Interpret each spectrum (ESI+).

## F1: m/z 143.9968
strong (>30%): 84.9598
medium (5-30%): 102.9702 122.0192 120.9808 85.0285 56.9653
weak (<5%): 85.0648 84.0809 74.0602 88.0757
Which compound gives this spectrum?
No confident match or formula. Eluted at 0.6 min.

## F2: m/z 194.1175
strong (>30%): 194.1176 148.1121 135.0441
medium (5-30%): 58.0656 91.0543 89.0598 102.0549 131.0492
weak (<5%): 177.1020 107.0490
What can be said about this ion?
C11H16NO2+; most likely C11H15NO2 as [M+H]+. No structure assigned. Confidence 0.94. Eluted at 0.6 min.
Chance of each structure for C11H15NO2 [M+H]+: N,N-Dimethyl-phenylalanine, CN(C)C(Cc1ccccc1)C(=O)O, p=0.35; something else, p=0.65
Assigned peaks: 58.0656 C3H8N+; 91.0543 C7H7+; 102.0549 C4H8NO2+ loss of C7H8; 107.0490 C7H7O+ loss of C4H9NO; 131.0492 C9H7O+ loss of C2H9NO; 135.0441 C8H7O2+ loss of C3H9N; 148.1121 C10H14N+ loss of CH2O2; 194.1176 C11H16NO2+ precursor

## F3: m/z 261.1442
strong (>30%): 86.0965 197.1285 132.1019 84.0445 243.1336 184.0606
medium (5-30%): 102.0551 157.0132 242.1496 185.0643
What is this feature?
C11H21N2O5+; most likely C11H20N2O5 as [M+H]+. No structure assigned. Confidence 0.96. Eluted at 0.6 min.
Chance of each structure for C11H20N2O5 [M+H]+: glutamylisoleucine, CCC(C)C(NC(=O)C(N)CCC(=O)O)C(=O)O, p=0.43; Glu-Leu, CC(C)CC(NC(=O)C(N)CCC(=O)O)C(=O)O, p=0.03; gamma-Glu-Ile, CCC(C)C(NC(=O)CCC(N)C(=O)O)C(=O)O, p=0.03; something else, p=0.51
Assigned peaks: 84.0445 C4H6NO+; 86.0965 C5H12N+; 102.0551 C4H8NO2+; 132.1019 C6H14NO2+; 184.0606 C8H10NO4+ loss of C3H11NO; 197.1285 C10H17N2O2+ loss of CH2O2 + H2O; 243.1336 C11H19N2O4+ loss of H2O

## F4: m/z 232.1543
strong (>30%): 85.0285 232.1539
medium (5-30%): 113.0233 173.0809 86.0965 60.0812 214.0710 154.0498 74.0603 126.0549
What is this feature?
Fragments are those of a acylcarnitine. Mass fits CAR 4:0, C11H21NO4, as [M+H]+. Eluted at 0.7 min.
Assigned peaks: 60.0812 C3H10N+; 74.0603 C3H8NO+; 85.0285 C4H5O2+; 86.0965 C5H12N+; 113.0233 C5H5O3+; 126.0549 C6H8NO2+; 173.0809 C8H13O4+ loss of C3H9N; 232.1539 C11H22NO4+ precursor

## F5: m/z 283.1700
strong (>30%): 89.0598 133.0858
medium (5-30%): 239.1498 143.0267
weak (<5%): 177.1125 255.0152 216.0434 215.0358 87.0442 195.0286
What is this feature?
Unassigned. Eluted at 0.8 min.

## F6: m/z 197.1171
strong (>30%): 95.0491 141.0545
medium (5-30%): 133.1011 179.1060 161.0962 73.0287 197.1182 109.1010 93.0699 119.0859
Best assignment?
The ion is C11H17O3+. Confidence 1.00. Eluted at 0.8 min.
Assigned peaks: 73.0287 C3H5O2+; 93.0699 C7H9+; 95.0491 C6H7O+; 109.1010 C8H13+ loss of C3H4O3; 119.0859 C9H11+ loss of C2H6O3; 133.1011 C10H13+ loss of CH2O2 + H2O; 141.0545 C7H9O3+ loss of C4H8; 161.0962 C11H13O+ loss of 2 H2O; 179.1060 C11H15O2+ loss of H2O; 197.1182 C11H17O3+ precursor

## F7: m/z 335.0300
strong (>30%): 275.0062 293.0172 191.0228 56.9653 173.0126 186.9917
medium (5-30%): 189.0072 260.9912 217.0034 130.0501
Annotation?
Unassigned. Eluted at 0.8 min.

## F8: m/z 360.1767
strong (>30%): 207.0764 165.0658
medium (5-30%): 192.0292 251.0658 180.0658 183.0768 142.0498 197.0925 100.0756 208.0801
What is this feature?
Unassigned. Eluted at 0.9 min.

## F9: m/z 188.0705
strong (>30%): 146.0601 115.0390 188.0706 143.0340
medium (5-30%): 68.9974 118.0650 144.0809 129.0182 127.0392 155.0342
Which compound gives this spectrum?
The ion is C11H10NO2+. Confidence 0.99. Eluted at 0.9 min.
Assigned peaks: 68.9974 C3HO2+; 118.0650 C8H8N+ loss of C3H2O2; 144.0809 C10H10N+ loss of CO2; 146.0601 C9H8NO+ loss of C2H2O; 188.0706 C11H10NO2+ precursor

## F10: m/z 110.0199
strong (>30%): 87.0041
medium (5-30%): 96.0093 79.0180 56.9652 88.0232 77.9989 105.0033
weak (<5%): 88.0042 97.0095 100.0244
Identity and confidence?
Not annotated. Eluted at 1.0 min.

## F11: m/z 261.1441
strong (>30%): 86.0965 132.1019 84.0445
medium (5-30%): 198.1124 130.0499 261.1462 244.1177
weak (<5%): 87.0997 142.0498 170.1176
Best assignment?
Level 2: gamma-Glutamylleucine | C11H20N2O5 | [M+H]+ | CC(C)CC(NC(=O)CCC(N)C(=O)O)C(=O)O No standard was run, so an isomer is possible. Eluted at 1.0 min.
Assigned peaks: 84.0445 C4H6NO+; 86.0965 C5H12N+; 130.0499 C5H8NO3+; 132.1019 C6H14NO2+; 142.0498 C6H8NO3+; 170.1176 C9H16NO2+ loss of C2H5NO3; 198.1124 C10H16NO3+ loss of CH5NO2; 244.1177 C11H18NO5+ loss of NH3; 261.1462 C11H21N2O5+ precursor

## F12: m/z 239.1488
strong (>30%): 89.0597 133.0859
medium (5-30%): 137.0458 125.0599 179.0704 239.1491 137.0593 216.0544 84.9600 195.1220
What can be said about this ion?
The ion is C10H23O6+. Likely class: Organooxygen compounds. Possibly formed in the source. Confidence 1.00. Eluted at 1.0 min.
Assigned peaks: 89.0597 C4H9O2+; 125.0599 C7H9O2+; 133.0859 C6H13O3+; 137.0593 C8H9O2+; 195.1220 C8H19O5+ loss of C2H4O; 239.1491 C10H23O6+ precursor

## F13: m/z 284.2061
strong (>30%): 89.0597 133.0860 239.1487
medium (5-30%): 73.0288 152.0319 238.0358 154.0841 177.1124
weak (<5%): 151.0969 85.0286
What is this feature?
C12H30NO6+; most likely C12H26O6 as [M+NH4]+. No structure assigned. Confidence 0.91. Eluted at 1.0 min.
Chance of each structure for C12H26O6 [M+NH4]+: 3,6,9,12,15-Pentaoxaheptadecan-1-ol, CCOCCOCCOCCOCCOCCO, p=0.54; something else, p=0.46
Assigned peaks: 73.0288 C3H5O2+; 89.0597 C4H9O2+; 133.0860 C6H13O3+; 239.1487 C10H23O6+ loss of C2H7N

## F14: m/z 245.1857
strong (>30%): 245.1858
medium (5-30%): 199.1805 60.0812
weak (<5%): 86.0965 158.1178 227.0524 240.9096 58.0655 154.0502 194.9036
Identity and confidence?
The ion is C12H25N2O3+. Confidence 1.00. Eluted at 1.1 min.
Assigned peaks: 58.0655 C3H8N+; 60.0812 C3H10N+; 86.0965 C5H12N+; 158.1178 C8H16NO2+ loss of C4H9NO; 199.1805 C11H23N2O+ loss of CH2O2; 245.1858 C12H25N2O3+ precursor

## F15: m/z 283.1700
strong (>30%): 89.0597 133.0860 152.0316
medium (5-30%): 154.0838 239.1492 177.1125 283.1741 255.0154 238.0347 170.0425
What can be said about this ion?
Not annotated. Eluted at 1.1 min.

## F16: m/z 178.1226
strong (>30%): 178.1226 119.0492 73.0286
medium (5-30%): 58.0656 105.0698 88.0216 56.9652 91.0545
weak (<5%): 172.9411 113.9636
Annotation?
The ion is C11H16NO+. Confidence 0.99. Eluted at 1.3 min.
Chance of each structure for C11H16NO [M]+: (2-formylphenyl)methyl-trimethylazanium, C[N+](C)(C)Cc1ccccc1C=O, p=0.30; (3-formylphenyl)methyl-trimethylazanium, C[N+](C)(C)Cc1cccc(C=O)c1, p=0.27; trimethyl(phenacyl)azanium, C[N+](C)(C)CC(=O)c1ccccc1, p=0.10; (4-formylphenyl)methyl-trimethylazanium, C[N+](C)(C)Cc1ccc(C=O)cc1, p=0.08; something else, p=0.25
Assigned peaks: 58.0656 C3H8N+; 91.0545 C7H7+ loss of C4H9NO; 105.0698 C8H9+ loss of C3H7NO; 119.0492 C8H7O+ loss of C3H9N; 178.1226 C11H16NO+ precursor

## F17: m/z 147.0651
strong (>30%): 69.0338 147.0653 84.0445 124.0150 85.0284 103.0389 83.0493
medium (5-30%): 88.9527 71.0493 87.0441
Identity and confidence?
The ion is C6H11O4+. Confidence 1.00. Eluted at 1.4 min.
Assigned peaks: 69.0338 C4H5O+ loss of C2H6O3; 71.0493 C4H7O+ loss of C2H4O3; 83.0493 C5H7O+ loss of CH2O2 + H2O; 85.0284 C4H5O2+ loss of C2H6O2; 87.0441 C4H7O2+ loss of C2H4O2; 103.0389 C4H7O3+ loss of C2H4O; 147.0653 C6H11O4+ precursor

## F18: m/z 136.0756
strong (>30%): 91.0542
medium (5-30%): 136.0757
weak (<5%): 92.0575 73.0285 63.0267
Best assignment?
The ion is C8H10NO+. Confidence 1.00. Eluted at 1.5 min.
Assigned peaks: 91.0542 C7H7+ loss of CH3NO; 136.0757 C8H10NO+ precursor

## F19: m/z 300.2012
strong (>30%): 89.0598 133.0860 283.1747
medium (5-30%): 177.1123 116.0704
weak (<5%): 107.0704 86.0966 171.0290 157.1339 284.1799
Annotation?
[M+NH4]+ of C12H26O7: Hexaethylene glycol, OCCOCCOCCOCCOCCOCCO. Likely class: Organooxygen compounds. Confidence 0.94. Eluted at 1.5 min.
Chance of each structure for C12H26O7 [M+NH4]+: Hexaethylene glycol, OCCOCCOCCOCCOCCOCCO, p=0.94; something else, p=0.06
Assigned peaks: 89.0598 C4H9O2+; 133.0860 C6H13O3+; 283.1747 C12H27O7+ loss of NH3

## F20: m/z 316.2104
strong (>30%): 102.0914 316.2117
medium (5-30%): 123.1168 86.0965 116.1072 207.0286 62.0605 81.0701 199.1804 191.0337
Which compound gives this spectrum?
C16H30NO5+; most likely C16H29NO5 as [M+H]+. No structure assigned. Confidence 0.94. Eluted at 1.5 min.
Chance of each structure for C16H29NO5 [M+H]+: COC(=O)CCC(=O)OCCN1C(C)(C)CC(O)CC1(C)C, p=0.10; CC1(C)CC(OC(=O)CCCC(=O)O)CC(C)(C)N1CCO (in silico), p=0.04; COC(=O)CCC(=O)OC1CC(C)(C)N(CCO)C(C)(C)C1 (in silico), p=0.04; something else, p=0.82
Assigned peaks: 62.0605 C2H8NO+; 81.0701 C6H9+; 86.0965 C5H12N+; 102.0914 C5H12NO+; 116.1072 C6H14NO+; 123.1168 C9H15+; 316.2117 C16H30NO5+ precursor

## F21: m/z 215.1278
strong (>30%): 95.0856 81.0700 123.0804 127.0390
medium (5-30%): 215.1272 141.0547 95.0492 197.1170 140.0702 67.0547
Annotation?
The ion is C11H19O4+. Confidence 0.99. Eluted at 1.6 min.
Assigned peaks: 67.0547 C5H7+; 81.0700 C6H9+; 95.0492 C6H7O+; 95.0856 C7H11+; 123.0804 C8H11O+ loss of C3H8O3; 127.0390 C6H7O3+ loss of C5H12O; 141.0547 C7H9O3+ loss of C4H10O; 197.1170 C11H17O3+ loss of H2O; 215.1272 C11H19O4+ precursor

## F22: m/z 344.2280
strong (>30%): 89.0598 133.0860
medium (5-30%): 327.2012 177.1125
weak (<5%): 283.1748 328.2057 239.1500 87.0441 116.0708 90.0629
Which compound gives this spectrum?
[M+NH4]+ of C14H30O8: heptaethylene glycol, OCCOCCOCCOCCOCCOCCOCCO. Confidence 0.96. Eluted at 1.6 min.
Chance of each structure for C14H30O8 [M+NH4]+: heptaethylene glycol, OCCOCCOCCOCCOCCOCCOCCO, p=0.96; something else, p=0.04
Assigned peaks: 89.0598 C4H9O2+; 133.0860 C6H13O3+; 177.1125 C8H17O4+; 327.2012 C14H31O8+ loss of NH3

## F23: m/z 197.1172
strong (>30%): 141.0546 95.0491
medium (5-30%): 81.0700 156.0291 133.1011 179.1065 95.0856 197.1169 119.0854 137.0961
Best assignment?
The ion is C11H17O3+. Confidence 1.00. Eluted at 1.7 min.
Assigned peaks: 81.0700 C6H9+; 95.0491 C6H7O+; 95.0856 C7H11+; 119.0854 C9H11+ loss of C2H6O3; 133.1011 C10H13+ loss of CH2O2 + H2O; 137.0961 C9H13O+ loss of C2H4O2; 141.0546 C7H9O3+ loss of C4H8; 179.1065 C11H15O2+ loss of H2O; 197.1169 C11H17O3+ precursor

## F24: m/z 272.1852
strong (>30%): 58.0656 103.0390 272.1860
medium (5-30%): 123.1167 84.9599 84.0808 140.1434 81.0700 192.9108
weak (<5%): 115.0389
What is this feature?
C14H26NO4+; most likely C14H25NO4 as [M+H]+. No structure assigned. Confidence 0.93. Eluted at 1.7 min.
Chance of each structure for C14H25NO4 [M+H]+: COC(=O)CCC(=O)OC1CC(C)(C)NC(C)(C)C1, p=0.30; CC1(C)CC(OC(=O)CCCC(=O)O)CC(C)(C)N1, p=0.28; CC(CC(=O)OC1CC(C)(C)NC(C)(C)C1)C(=O)O, p=0.04; something else, p=0.38
Assigned peaks: 58.0656 C3H8N+; 81.0700 C6H9+; 84.0808 C5H10N+; 103.0390 C4H7O3+; 123.1167 C9H15+; 140.1434 C9H18N+; 272.1860 C14H26NO4+ precursor

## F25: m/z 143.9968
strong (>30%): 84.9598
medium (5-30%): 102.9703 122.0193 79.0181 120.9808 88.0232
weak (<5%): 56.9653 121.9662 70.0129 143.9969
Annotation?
Unassigned. Eluted at 1.7 min.

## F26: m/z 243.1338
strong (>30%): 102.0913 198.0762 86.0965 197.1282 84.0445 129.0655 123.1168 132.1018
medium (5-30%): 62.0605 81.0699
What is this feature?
The ion is C11H19N2O4+. Likely class: Carboxylic acids and derivatives. Confidence 1.00. Eluted at 1.7 min.
Chance of each structure: Pyroglutamylleucine, CC(C)CC(NC(=O)C1CCC(=O)N1)C(=O)O as [M+H]+, p=0.22; CC(C)CC1NC(=O)C(CCC(=O)O)NC1=O as [M+H]+, p=0.11; Glu-Leu, CC(C)CC(NC(=O)C(N)CCC(=O)O)C(=O)O as [M+H-H2O]+, p=0.06; PyroglutamylIsoleucine, CCC(C)C(NC(=O)C1CCC(=O)N1)C(=O)O as [M+H]+, p=0.04; something else, p=0.57
Assigned peaks: 62.0605 C2H8NO+; 81.0699 C6H9+; 84.0445 C4H6NO+; 86.0965 C5H12N+; 102.0913 C5H12NO+; 123.1168 C9H15+; 129.0655 C5H9N2O2+; 132.1018 C6H14NO2+; 197.1282 C10H17N2O2+ loss of CH2O2; 198.0762 C9H12NO4+ loss of C2H7N

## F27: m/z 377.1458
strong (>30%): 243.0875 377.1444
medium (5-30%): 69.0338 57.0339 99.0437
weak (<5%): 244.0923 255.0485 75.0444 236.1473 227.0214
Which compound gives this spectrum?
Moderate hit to Riboflavin, Cc1cc2nc3c(O)nc(=O)nc-3n(CC(O)C(O)C(O)CO)c2cc1C; C17H20N4O6 as [M+H]+. The formula is firmer than the structure. Eluted at 1.8 min.
Assigned peaks: 57.0339 C3H5O+; 69.0338 C4H5O+; 75.0444 C3H7O2+; 99.0437 C5H7O2+; 377.1444 C17H21N4O6+ precursor

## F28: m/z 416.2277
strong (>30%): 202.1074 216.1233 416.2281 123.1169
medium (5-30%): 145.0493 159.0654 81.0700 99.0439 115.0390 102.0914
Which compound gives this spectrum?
C20H34NO8+; most likely C20H33NO8 as [M+H]+. No structure assigned. Confidence 0.96. Eluted at 1.9 min.
Assigned peaks: 81.0700 C6H9+; 99.0439 C5H7O2+; 102.0914 C5H12NO+; 115.0390 C5H7O3+; 123.1169 C9H15+; 145.0493 C6H9O4+; 159.0654 C7H11O4+; 202.1074 C9H16NO4+; 216.1233 C10H18NO4+; 416.2281 C20H34NO8+ precursor

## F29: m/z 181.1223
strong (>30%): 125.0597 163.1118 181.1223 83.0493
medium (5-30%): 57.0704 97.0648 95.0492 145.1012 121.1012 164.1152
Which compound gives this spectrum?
The ion is C11H17O2+. Confidence 1.00. Eluted at 1.9 min.
Assigned peaks: 57.0704 C4H9+; 83.0493 C5H7O+ loss of C6H10O; 95.0492 C6H7O+ loss of C5H10O; 97.0648 C6H9O+ loss of C5H8O; 121.1012 C9H13+ loss of C2H4O2; 125.0597 C7H9O2+ loss of C4H8; 145.1012 C11H13+ loss of 2 H2O; 163.1118 C11H15O+ loss of H2O; 181.1223 C11H17O2+ precursor

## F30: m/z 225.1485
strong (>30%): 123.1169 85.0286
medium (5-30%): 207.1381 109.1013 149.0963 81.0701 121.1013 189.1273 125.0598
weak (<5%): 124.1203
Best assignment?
The ion is C13H21O3+. Confidence 1.00. Eluted at 2.0 min.
Assigned peaks: 81.0701 C6H9+; 85.0286 C4H5O2+; 109.1013 C8H13+; 121.1013 C9H13+; 123.1169 C9H15+; 125.0598 C7H9O2+; 149.0963 C10H13O+ loss of C3H8O2; 189.1273 C13H17O+ loss of 2 H2O; 207.1381 C13H19O2+ loss of H2O

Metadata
Source given for the study: environmental samples
MS platform: Q Exactive
Preparation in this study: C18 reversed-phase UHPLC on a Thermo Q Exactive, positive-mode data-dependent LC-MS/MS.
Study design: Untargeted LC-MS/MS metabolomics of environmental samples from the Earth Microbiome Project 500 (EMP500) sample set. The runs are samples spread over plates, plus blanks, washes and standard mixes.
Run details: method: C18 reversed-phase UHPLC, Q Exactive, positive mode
Dataset: EMP 500 Metabolomics
Keywords: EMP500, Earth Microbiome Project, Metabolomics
